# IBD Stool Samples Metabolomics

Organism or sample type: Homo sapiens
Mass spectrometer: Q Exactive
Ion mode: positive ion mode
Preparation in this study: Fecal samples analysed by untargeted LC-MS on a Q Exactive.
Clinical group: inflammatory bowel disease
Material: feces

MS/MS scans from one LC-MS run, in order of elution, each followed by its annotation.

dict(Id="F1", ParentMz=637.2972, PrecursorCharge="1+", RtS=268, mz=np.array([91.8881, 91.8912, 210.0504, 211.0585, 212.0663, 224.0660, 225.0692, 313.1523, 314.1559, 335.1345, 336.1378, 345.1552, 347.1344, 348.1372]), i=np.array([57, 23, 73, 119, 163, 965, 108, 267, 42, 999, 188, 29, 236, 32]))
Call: Unassigned.

dict(Id="F2", ParentMz=360.3110, PrecursorCharge="1+", RtS=272, mz=np.array([51.0029, 55.0548, 57.0704, 57.8932, 60.0813, 62.0605, 67.0547, 81.0701, 83.0856, 85.0287, 91.8881, 95.0855, 97.0652, 97.1014, 99.0442, 101.0600, 106.9320, 107.0859, 109.1014, 161.1326, 163.1482, 199.0171, 245.1509, 324.2899, 325.2930, 330.7176, 342.1065, 342.3004]), i=np.array([25, 27, 46, 23, 30, 999, 48, 134, 60, 70, 32, 91, 51, 64, 35, 42, 28, 28, 97, 41, 31, 36, 45, 565, 119, 35, 36, 179]), ann=["", "", "C4H9+", "", "", "C2H8NO+", "C5H7+", "C6H9+", "C6H11+", "C4H5O2+", "", "C7H11+", "C6H9O+", "C7H13+", "", "C5H9O2+", "", "", "C8H13+", "C12H17+", "", "", "", "C20H38NO2+ (2 H2O lost)", "", "", "", "C20H40NO3+ (H2O lost)"])
Call: Ion formula C20H42NO4+; adduct and structure open.

dict(Id="F3", ParentMz=508.3646, PrecursorCharge="1+", RtS=272, mz=np.array([76.0396, 81.0701, 91.8900, 93.0700, 95.0856, 97.1013, 105.0700, 107.0857, 109.1014, 119.0860, 121.1015, 131.0860, 133.1017, 143.0858, 145.1015, 157.1016, 159.1171, 161.1326, 171.1172, 173.1331, 185.1329, 187.1487, 199.1488, 200.1288, 201.1645, 213.1641, 227.1792, 241.1952, 253.1955, 255.2107, 281.2267, 379.3003, 380.3046, 454.3326, 455.3369, 472.3431]), i=np.array([235, 190, 101, 115, 221, 252, 108, 186, 358, 99, 179, 112, 197, 144, 349, 142, 394, 132, 177, 150, 129, 96, 164, 234, 170, 226, 279, 244, 476, 179, 199, 615, 174, 999, 355, 196]), ann=["", "C6H9+", "", "C7H9+", "C7H11+", "", "C8H9+", "C8H11+", "C8H13+", "C9H11+", "C9H13+", "C10H11+", "C10H13+", "C11H11+", "C11H13+", "C12H13+", "C12H15+", "C12H17+", "C13H15+", "C13H17+", "C14H17+", "C14H19+", "C15H19+", "C10H18NO3+", "C15H21+", "C16H21+", "C17H23+", "C18H25+", "C19H25+", "", "", "C27H39O+", "", "C29H44NO3+ (3 H2O lost)", "", "C29H46NO4+ (2 H2O lost)"])
Call: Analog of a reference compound (CC(CCCNCC(=O)O)C1CCC2C3C(O)CC4CC(O)CCC4(C)C3CC(O)C12C); mass difference +56.0262, +C3H4O. Likely C29H49NO6, observed as [M+H]+. The scaffold is a hypothesis.

dict(Id="F4", ParentMz=556.3634, PrecursorCharge="1+", RtS=272, mz=np.array([81.0701, 85.0650, 95.0857, 107.0857, 109.1014, 120.0811, 133.1015, 135.1175, 136.0762, 147.1173, 149.1328, 157.1014, 159.1173, 161.1327, 165.0550, 166.0865, 167.0902, 175.1486, 182.0817, 183.0853, 185.1332, 201.1645, 209.1331, 213.1646, 215.1801, 227.1433, 227.1799, 319.2422, 320.2452, 321.2583, 337.2531, 338.2560, 339.2692, 502.3334, 520.3448, 521.3463]), i=np.array([93, 80, 107, 138, 116, 766, 111, 78, 528, 144, 79, 82, 82, 85, 430, 903, 76, 104, 999, 121, 77, 131, 201, 103, 94, 145, 85, 300, 77, 87, 436, 196, 170, 218, 183, 80]), ann=["C6H9+", "C5H9O+", "C7H11+", "C8H11+", "C8H13+", "C8H10N+", "C10H13+", "C10H15+", "C8H10NO+", "C11H15+", "C11H17+", "C12H13+", "C12H15+", "C12H17+", "C9H9O3+", "C9H12NO2+", "", "C13H19+", "C9H12NO3+", "", "C14H17+", "C15H21+", "C16H17+", "C16H21+", "C16H23+", "C16H19O+", "C17H23+", "C24H31+", "", "C24H33+", "C24H33O+", "", "C24H35O+", "C33H44NO3+ (3 H2O lost)", "C33H46NO4+ (2 H2O lost)", ""])
Call: Likely formula C33H49NO6 ([M+H]+, ion C33H50NO6+). Likely class: Steroids and steroid derivatives.
Structure candidates for C33H49NO6 [M+H]+, most likely first: 26% Phe-CA, CC(CCC(=O)NC(Cc1ccccc1)C(=O)O)C1CCC2C3C(O)CC4CC(O)CCC4(C)C3CC(O)C12C | 12% Tyr-HDCA, CC(CCC(=O)NC(Cc1ccc(O)cc1)C(=O)O)C1CCC2C3CC(O)C4CC(O)CCC4(C)C3CCC12C (in silico) | 62% not listed

dict(Id="F5", ParentMz=394.2954, PrecursorCharge="1+", RtS=275, mz=np.array([60.0812, 67.0546, 69.0702, 79.0545, 80.9481, 81.0701, 85.0285, 86.0318, 91.8887, 93.0698, 95.0856, 105.0702, 107.0856, 109.1014, 121.1016, 123.1171, 135.1172, 144.1023, 149.0232, 177.1279, 335.2219, 353.2010, 359.2173, 394.2955]), i=np.array([189, 115, 29, 21, 27, 187, 999, 36, 43, 30, 152, 20, 21, 136, 31, 48, 34, 32, 26, 23, 20, 28, 87, 557]), ann=["C3H10N+", "C5H7+", "", "", "", "C6H9+", "C4H5O2+", "", "", "", "C7H11+", "", "", "C8H13+", "", "C9H15+", "", "", "", "", "", "", "", "C23H40NO4+ precursor"])
Call: CAR 16:3, C23H39NO4, [M+H]+; acylcarnitine by its class-specific fragments.

dict(Id="F6", ParentMz=652.4423, PrecursorCharge="1+", RtS=280, mz=np.array([81.0700, 91.8896, 95.0129, 95.0856, 107.0856, 109.1014, 111.0807, 119.0858, 121.1014, 123.1170, 133.1017, 135.1173, 141.0186, 147.1171, 149.1326, 159.0292, 161.1324, 163.1484, 173.1331, 175.1485, 177.1641, 189.1643, 191.1802, 201.1643, 203.1799, 215.1799, 217.1953, 219.1745, 221.1895, 229.1956, 233.1901, 247.2061, 405.3514, 423.3621, 424.3662, 441.3720]), i=np.array([152, 99, 97, 344, 157, 317, 117, 81, 207, 123, 117, 178, 999, 127, 158, 159, 177, 146, 90, 138, 196, 217, 80, 121, 245, 132, 196, 83, 92, 108, 85, 150, 86, 369, 116, 194]), ann=["C6H9+", "", "C5H3O2+", "C7H11+", "C8H11+", "C8H13+", "C7H11O+", "C9H11+", "C9H13+", "C9H15+", "C10H13+", "C10H15+", "C6H5O4+", "C11H15+", "C11H17+", "C6H7O5+", "C12H17+", "C12H19+", "C13H17+", "C13H19+", "C13H21+", "C14H21+", "C14H23+", "C15H21+", "C15H23+", "C16H23+", "C16H25+", "C15H23O+", "C15H25O+", "C17H25+", "C16H25O+", "C17H27O+", "", "C30H47O+", "", "C30H49O2+"])
Call: Likely formula C36H58O9 ([M+NH4]+, ion C36H62NO9+).

dict(Id="F7", ParentMz=438.3217, PrecursorCharge="1+", RtS=281, mz=np.array([55.0548, 60.0813, 67.0547, 69.0703, 71.0494, 79.0544, 81.0700, 83.0856, 85.0285, 85.0649, 91.0542, 93.0700, 95.0856, 97.0649, 97.1013, 105.0700, 107.0857, 109.1014, 111.1171, 119.0859, 120.0893, 121.1014, 123.0804, 123.1171, 133.1016, 135.1171, 144.1022, 147.1172, 149.1328, 161.1327, 165.0915, 213.0762, 217.1951, 235.2064, 409.1757, 438.3215]), i=np.array([43, 228, 216, 111, 210, 105, 329, 85, 301, 43, 174, 155, 351, 114, 49, 62, 167, 174, 34, 139, 36, 116, 39, 74, 191, 103, 81, 134, 83, 95, 37, 84, 87, 38, 36, 999]), ann=["C4H7+", "C3H10N+", "C5H7+", "C5H9+", "C4H7O+", "C6H7+", "C6H9+", "C6H11+", "C4H5O2+", "C5H9O+", "C7H7+", "C7H9+", "C7H11+", "C6H9O+", "C7H13+", "C8H9+", "C8H11+", "C8H13+", "C8H15+", "C9H11+", "", "C9H13+", "C8H11O+", "C9H15+", "C10H13+", "C10H15+", "C7H14NO2+", "C11H15+", "C11H17+", "C12H17+", "C10H13O2+", "C10H13O5+", "C16H25+", "C16H27O+", "", "C25H44NO5+ precursor"])
Call: acylcarnitine; CAR 18:3;O; C25H43NO5; [M+H]+.

dict(Id="F8", ParentMz=351.1805, PrecursorCharge="1+", RtS=284, mz=np.array([51.9222, 56.9298, 64.9371, 66.9952, 70.0994, 80.9480, 90.9767, 95.0856, 97.0648, 99.8879, 109.1014, 123.0807, 127.1469, 137.0968, 169.0863, 181.0857, 184.8121, 197.0815, 198.0851, 207.1015, 209.0805, 213.1281, 216.8048, 216.9226, 226.9517, 235.0965, 255.1248, 255.1381, 305.1748, 315.1597, 319.1553, 330.2738, 333.1698, 334.1725]), i=np.array([34, 36, 30, 29, 33, 181, 186, 41, 41, 33, 66, 40, 44, 39, 71, 64, 41, 999, 120, 62, 48, 47, 37, 47, 39, 161, 43, 66, 45, 77, 49, 37, 115, 48]), ann=["", "", "", "", "", "", "", "C7H11+", "C6H9O+", "", "C8H13+", "C8H11O+", "", "", "C9H13O3+", "C10H13O3+", "", "C10H13O4+", "", "C12H15O3+", "C11H13O4+", "C15H17O+", "", "", "", "C13H15O4+", "", "C17H19O2+ (C2H8O4 lost)", "C18H25O4+ (CH2O2 lost)", "C19H23O4+ (2 H2O lost)", "C18H23O5+ (CH4O lost)", "", "C19H25O5+ (H2O lost)", ""])
Call: Tentative composition C19H27O6+.

dict(Id="F9", ParentMz=518.3259, PrecursorCharge="1+", RtS=292, mz=np.array([60.0814, 81.0702, 86.0966, 91.8878, 91.8908, 104.1071, 105.1107, 125.0003, 184.0738, 185.0775, 264.2693, 500.3129, 518.3252]), i=np.array([49, 22, 207, 22, 27, 919, 44, 83, 999, 67, 46, 24, 45]), ann=["C3H10N+", "", "C5H12N+", "", "", "C5H14NO+", "", "C2H6O4P+", "C5H15NO4P+", "", "C18H34N+", "", "C26H49NO7P+ precursor"])
Call: Fragments are those of a lysophosphatidylcholine. Mass fits LPC 18:3, C26H48NO7P, as [M+H]+.

dict(Id="F10", ParentMz=459.3446, PrecursorCharge="1+", RtS=293, mz=np.array([51.0380, 81.0701, 83.0855, 89.0599, 107.0029, 107.0858, 119.0858, 121.1013, 133.1016, 135.0809, 163.1481, 165.0913, 178.0844, 179.0699, 201.1648, 205.1228, 245.1905, 286.2248, 334.3092, 433.2802, 459.3448]), i=np.array([54, 41, 27, 35, 21, 27, 84, 31, 28, 47, 34, 314, 23, 25, 27, 46, 27, 25, 23, 51, 999]), ann=["", "C6H9+", "C6H11+", "", "", "C8H11+", "C9H11+", "C9H13+", "C10H13+", "C9H11O+", "C12H19+", "C10H13O2+", "", "C10H11O3+", "C15H21+", "C13H17O2+", "C17H25O+", "", "", "", "C27H48NaO4+ precursor"])
Call: Likely formula C27H48O4 ([M+Na]+, ion C27H48NaO4+). Another ion of the same compound would help confirm this.

dict(Id="F11", ParentMz=401.3423, PrecursorCharge="1+", RtS=294, mz=np.array([67.0546, 81.0701, 83.0857, 93.0700, 95.0856, 101.0598, 105.0701, 106.0502, 107.0856, 109.1014, 119.0858, 121.1015, 123.1170, 127.1121, 133.1017, 135.1173, 145.0612, 145.1015, 147.1172, 149.1328, 159.1173, 161.1326, 163.1481, 175.1483, 189.1642, 201.1643, 203.1799, 215.1797, 223.2060, 243.2110, 255.2108, 257.2267, 298.2384, 383.3321, 385.2704, 401.3420]), i=np.array([320, 660, 233, 309, 734, 140, 186, 315, 357, 615, 187, 489, 280, 162, 384, 656, 582, 197, 569, 465, 199, 488, 352, 324, 416, 492, 380, 408, 153, 139, 165, 186, 142, 259, 169, 999]), ann=["C5H7+", "C6H9+", "C6H11+", "C7H9+", "C7H11+", "C5H9O2+", "C8H9+", "", "C8H11+", "C8H13+", "C9H11+", "C9H13+", "C9H15+", "C8H15O+", "C10H13+", "C10H15+", "", "C11H13+", "C11H15+", "C11H17+", "C12H15+", "C12H17+", "C12H19+", "C13H19+", "C14H21+", "C15H21+", "C15H23+", "C16H23+", "C15H27O+", "C18H27+", "C19H27+", "C19H29+", "", "C27H43O+ (H2O lost)", "", "C27H45O2+ precursor"])
Call: Ion formula C27H45O2+; adduct and structure open. Likely class: Steroids and steroid derivatives.

dict(Id="F12", ParentMz=454.3887, PrecursorCharge="1+", RtS=294, mz=np.array([67.0546, 81.0701, 93.0701, 95.0857, 105.0702, 107.0858, 109.1014, 115.0758, 119.0860, 121.1015, 123.1172, 133.1015, 135.1172, 147.1173, 149.1328, 159.1170, 161.1327, 163.1484, 175.1487, 177.1641, 187.1485, 189.1644, 201.1646, 203.1798, 215.1797, 229.1953, 243.2111, 255.2110, 257.2267, 365.3204, 383.3314, 384.3352, 401.3419, 402.3453, 415.2812, 433.2809]), i=np.array([87, 252, 50, 273, 62, 121, 194, 64, 52, 146, 204, 104, 182, 157, 185, 56, 175, 138, 159, 74, 76, 109, 168, 128, 195, 80, 95, 67, 124, 140, 401, 105, 999, 323, 68, 127]), ann=["C5H7+", "C6H9+", "C7H9+", "C7H11+", "C8H9+", "C8H11+", "C8H13+", "C6H11O2+", "C9H11+", "C9H13+", "C9H15+", "C10H13+", "C10H15+", "C11H15+", "C11H17+", "C12H15+", "C12H17+", "C12H19+", "C13H19+", "C13H21+", "C14H19+", "C14H21+", "C15H21+", "C15H23+", "C16H23+", "C17H25+", "C18H27+", "", "", "C27H41+ (H11NO4 lost)", "C27H43O+ (H9NO3 lost)", "", "C27H45O2+ (2 H2O + NH3 lost)", "", "", ""])
Call: Likely formula C27H48O4 ([M+NH4]+, ion C27H52NO4+). Likely class: Steroids and steroid derivatives.

dict(Id="F13", ParentMz=437.3629, PrecursorCharge="1+", RtS=295, mz=np.array([67.0546, 81.0701, 83.0858, 91.8903, 93.0700, 95.0856, 105.0702, 107.0857, 109.1013, 115.0757, 119.0859, 121.1014, 123.1171, 133.1015, 135.1173, 145.1016, 147.1171, 149.1327, 159.1172, 161.1325, 163.1484, 165.0912, 175.1487, 187.1487, 189.1643, 201.1646, 203.1801, 215.1797, 229.1954, 243.2108, 257.2263, 367.2997, 383.3321, 385.3118, 401.3419, 402.3460]), i=np.array([173, 494, 125, 135, 143, 491, 148, 255, 336, 106, 178, 276, 286, 174, 275, 136, 230, 289, 177, 393, 239, 155, 245, 125, 225, 256, 162, 205, 176, 144, 193, 296, 136, 131, 999, 314]), ann=["", "", "", "", "", "C7H11+", "C8H9+", "C8H11+", "C8H13+", "", "C9H11+", "C9H13+", "C9H15+", "C10H13+", "C10H15+", "C11H13+", "C11H15+", "C11H17+", "C12H15+", "C12H17+", "C12H19+", "", "C13H19+", "C14H19+", "C14H21+", "C15H21+", "C15H23+", "C16H23+", "C17H25+", "", "", "", "C27H43O+ (3 H2O lost)", "", "C27H45O2+ (2 H2O lost)", ""])
Call: Level 3: related to the [M+H]+ ion of 5beta-Cholestane-3alpha,7alpha,26-triol, CC(CO)CCCC(C)C1CCC2C3C(O)CC4CC(O)CCC4(C)C3CCC12C, with +O (+15.9949 Da). That gives C27H48O4 ([M+H]+). The link is tentative.

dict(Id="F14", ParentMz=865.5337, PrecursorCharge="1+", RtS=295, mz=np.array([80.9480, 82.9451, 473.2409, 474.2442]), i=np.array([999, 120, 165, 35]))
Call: No annotation.

dict(Id="F15", ParentMz=340.2850, PrecursorCharge="1+", RtS=302, mz=np.array([62.0605, 67.0546, 69.0703, 71.0859, 81.0701, 90.9768, 93.0700, 95.0857, 99.0806, 107.0857, 109.1014, 135.1172, 147.1172, 163.1485, 224.2012, 242.2117, 243.2111, 261.2212, 279.2321, 322.2744, 323.2582, 323.2779, 340.2849]), i=np.array([999, 52, 21, 156, 89, 26, 31, 61, 78, 21, 26, 24, 88, 27, 26, 25, 25, 25, 41, 729, 64, 154, 190]), ann=["C2H8NO+", "C5H7+", "", "C5H11+", "C6H9+", "", "", "C7H11+", "C6H11O+", "", "", "", "C11H15+", "", "", "", "", "", "C18H31O2+ (C2H7NO lost)", "C20H36NO2+ (H2O lost)", "C20H35O3+ (NH3 lost)", "", "C20H38NO3+ precursor"])
Call: Ion formula C20H38NO3+; adduct and structure open. Likely class: Organonitrogen compounds.

dict(Id="F16", ParentMz=317.2690, PrecursorCharge="1+", RtS=302, mz=np.array([55.0548, 57.0704, 67.0547, 69.0703, 71.0860, 81.0701, 83.0858, 85.0650, 93.0701, 95.0856, 97.0649, 97.1014, 107.0857, 109.1014, 111.1170, 119.0859, 121.1015, 123.1170, 125.0966, 133.1014, 135.1173, 137.1330, 147.1173, 149.1329, 151.1121, 161.1329, 165.1277, 165.1642, 167.1432, 169.1228, 175.1486, 187.1335, 189.1647, 245.2263, 263.2371, 264.2415]), i=np.array([390, 352, 275, 999, 127, 549, 744, 167, 166, 499, 146, 831, 196, 575, 529, 290, 300, 118, 105, 377, 149, 130, 187, 176, 166, 138, 124, 125, 111, 137, 131, 118, 169, 387, 273, 111]), ann=["C4H7+", "C4H9+", "C5H7+", "C5H9+", "C5H11+", "C6H9+", "C6H11+", "C5H9O+", "C7H9+", "C7H11+", "C6H9O+", "C7H13+", "C8H11+", "C8H13+", "C8H15+", "", "C9H13+", "C9H15+", "C8H13O+", "", "C10H15+", "C10H17+", "", "C11H17+", "C10H15O+", "", "C11H17O+", "C12H21+", "C11H19O+", "C10H17O2+", "", "", "", "", "", ""])
Call: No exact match. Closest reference: Methyl 12-hydroxyoctadecanoate, CCCCCCC(O)CCCCCCCCCCC(=O)OC ([M+H]+ 315.2894), shifted by +1.9793 (+O -CH2). Formula C18H36O4, [M+H]+. The link is tentative.

dict(Id="F17", ParentMz=376.2486, PrecursorCharge="1+", RtS=306, mz=np.array([62.0606, 69.0703, 75.0446, 81.0701, 91.8896, 95.0858, 113.0603, 121.1017, 173.0596, 191.1072, 193.8708, 197.0969, 205.1230, 215.1068, 217.1229, 225.1282, 243.1384, 267.1745, 268.1782, 285.1851, 286.1886, 289.1443, 303.1959, 304.1997, 320.1669, 331.1703, 331.1906, 332.1936, 333.1981, 343.4160, 376.2527]), i=np.array([25, 31, 21, 31, 36, 22, 21, 20, 26, 37, 21, 48, 43, 100, 27, 47, 71, 270, 47, 999, 272, 33, 100, 30, 20, 30, 863, 228, 21, 22, 32]), ann=["", "", "", "", "", "", "", "", "", "", "", "C14H13O+", "C13H17O2+", "C14H15O2+", "", "", "C16H19O2+", "C19H23O+", "", "C19H25O2+ (C3H9NO2 lost)", "", "", "C19H27O3+ (C3H7NO lost)", "", "", "", "C20H27O4+ (C2H7N lost)", "", "", "", "C22H34NO4+ precursor"])
Call: Ion formula C22H34NO4+; adduct and structure open.

dict(Id="F18", ParentMz=353.1730, PrecursorCharge="1+", RtS=307, mz=np.array([75.9843, 80.9481, 81.0702, 83.0856, 90.9768, 91.8883, 95.0856, 107.0857, 121.1014, 133.0328, 158.9647, 159.1166, 193.0829, 246.2021, 307.1671, 308.1712, 353.1730]), i=np.array([36, 129, 66, 45, 151, 63, 53, 44, 69, 39, 53, 44, 40, 46, 384, 139, 999]), ann=["", "", "C6H9+", "C6H11+", "", "", "C7H11+", "C8H11+", "C9H13+", "", "", "C12H15+", "C9H14NaO3+", "", "C19H24NaO2+ (CH2O2 lost)", "", "C20H26NaO4+ precursor"])
Call: Likely formula C20H26O4 ([M+Na]+, ion C20H26NaO4+).
Structure candidates for C20H26O4 [M+Na]+, most likely first: 12% CC(C)C1=CC2=C(C(=O)C1=O)C1(OC=O)CCCC(C)(C)C1CC2 | 7% CC12CCC3C(CC(=O)C4=CC(OC=O)CCC43C)C1CCC2=O | 5% CC12CC(OC=O)C3C(CCC4=CC(=O)CCC43C)C1CCC2=O | 76% not listed
